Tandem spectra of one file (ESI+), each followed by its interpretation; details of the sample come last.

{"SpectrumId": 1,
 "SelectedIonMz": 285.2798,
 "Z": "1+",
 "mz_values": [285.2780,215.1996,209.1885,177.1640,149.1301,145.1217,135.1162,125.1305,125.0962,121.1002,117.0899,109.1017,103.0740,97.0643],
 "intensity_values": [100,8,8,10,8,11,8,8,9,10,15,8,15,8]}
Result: The ion is C18H37O2+. Confidence 0.90. tR 78 s.
Annotated peaks: 97.0643: C6H9O+; 103.0740: C5H11O2+; 109.1017: C8H13+; 117.0899: C6H13O2+; 121.1002: C9H13+; 125.0962: C8H13O+; 125.1305: C9H17+; 135.1162: C10H15+; 145.1217: C8H17O2+; 149.1301: C11H17+; 215.1996: C13H27O2+ loss of C5H10

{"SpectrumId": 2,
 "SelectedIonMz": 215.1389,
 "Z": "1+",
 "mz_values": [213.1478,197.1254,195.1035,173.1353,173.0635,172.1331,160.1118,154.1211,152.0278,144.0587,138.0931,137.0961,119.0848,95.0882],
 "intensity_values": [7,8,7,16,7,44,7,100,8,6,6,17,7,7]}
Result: C10H19N2O3+; most likely C10H18N2O3 as [M+H]+. No structure assigned. Confidence 0.93. tR 153 s.
Ranked candidates for C10H18N2O3 [M+H]+: 37% Dethiobiotin, CC1NC(=O)NC1CCCCCC(=O)O; 16% 2-[1-[(carbamoylamino)methyl]cyclohexyl]acetic acid, NC(=O)NCC1(CC(=O)O)CCCCC1; 47% not listed
Annotated peaks: 119.0848: C9H11+ loss of CH8N2O3; 137.0961: C9H13O+ loss of CH6N2O2; 154.1211: C9H16NO+ loss of CH3NO2; 172.1331: C9H18NO2+ loss of HNCO; 197.1254: C10H17N2O2+ loss of H2O

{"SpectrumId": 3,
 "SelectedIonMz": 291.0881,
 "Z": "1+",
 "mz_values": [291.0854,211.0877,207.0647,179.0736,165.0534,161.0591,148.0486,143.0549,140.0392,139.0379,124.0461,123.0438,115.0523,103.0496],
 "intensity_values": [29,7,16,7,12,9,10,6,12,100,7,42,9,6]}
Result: The ion is C15H15O6+. Class: Flavonoids. Confidence 0.98. tR 121 s.
Ranked candidates for C15H14O6 [M+H]+: 25% epicatechin, Oc1cc(O)c2c(c1)OC(c1ccc(O)c(O)c1)C(O)C2; 75% not listed
Annotated peaks: 115.0523: C9H7+; 123.0438: C7H7O2+; 139.0379: C7H7O3+; 161.0591: C10H9O2+; 165.0534: C9H9O3+; 207.0647: C11H11O4+ loss of C4H4O2; 291.0854: C15H15O6+ precursor

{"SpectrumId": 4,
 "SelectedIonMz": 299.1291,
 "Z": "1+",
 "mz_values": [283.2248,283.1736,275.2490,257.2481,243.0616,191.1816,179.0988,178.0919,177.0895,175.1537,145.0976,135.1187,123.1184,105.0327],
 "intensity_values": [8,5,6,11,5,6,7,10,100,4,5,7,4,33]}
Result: C18H19O4+; most likely C18H18O4 as [M+H]+. No structure assigned. Class: Benzene and substituted derivatives. Confidence 0.95. tR 364 s.
Ranked candidates for C18H18O4 [M+H]+: 17% 4-benzoyloxybutyl benzoate, O=C(OCCCCOC(=O)c1ccccc1)c1ccccc1; 9% 3-benzoyloxybutyl benzoate, CC(CCOC(=O)c1ccccc1)OC(=O)c1ccccc1; 5% 3-benzoyloxybutan-2-yl benzoate, CC(OC(=O)c1ccccc1)C(C)OC(=O)c1ccccc1; 5% 2-benzoyloxybutyl benzoate, CCC(COC(=O)c1ccccc1)OC(=O)c1ccccc1; 64% not listed
Annotated peaks: 105.0327: C7H5O+; 177.0895: C11H13O2+; 243.0616: C14H11O4+ loss of C4H8

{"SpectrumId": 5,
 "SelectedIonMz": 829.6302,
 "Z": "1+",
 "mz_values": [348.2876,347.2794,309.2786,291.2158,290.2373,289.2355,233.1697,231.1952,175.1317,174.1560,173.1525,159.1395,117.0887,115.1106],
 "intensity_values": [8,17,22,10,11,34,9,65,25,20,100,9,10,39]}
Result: C43H89O14+; most likely C43H88O14 as [M+H]+. No structure assigned. Class: Organooxygen compounds. Confidence 0.90. tR 457 s.
Ranked candidates for C43H88O14 [M+H]+: 18% CCCCOC(C)COC(C)COC(C)COC(C)COC(C)COC(C)COC(C)COC(C)COC(C)COC(C)COC(C)COC(C)COC(C)CO; 8% CCCCOCC(C)OCC(C)OCC(C)OCC(C)OCC(C)OCC(C)OCC(C)OCC(C)OCC(C)OCC(C)OCC(C)OCC(C)OCC(C)O (in silico); 5% CCCCOCCCOCCCOCCCOCCCOCCCOCCCOCCCOCCCOCCCOCCCOCCCOCCCOCCCO; 69% not listed
Annotated peaks: 115.1106: C7H15O+; 117.0887: C6H13O2+; 173.1525: C10H21O2+; 175.1317: C9H19O3+; 231.1952: C13H27O3+; 289.2355: C16H33O4+; 291.2158: C15H31O5+; 309.2786: C20H37O2+; 347.2794: C19H39O5+

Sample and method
Sample origin: Homo sapiens
Acquired on: maXis
Run details: material: skin swab
Dataset: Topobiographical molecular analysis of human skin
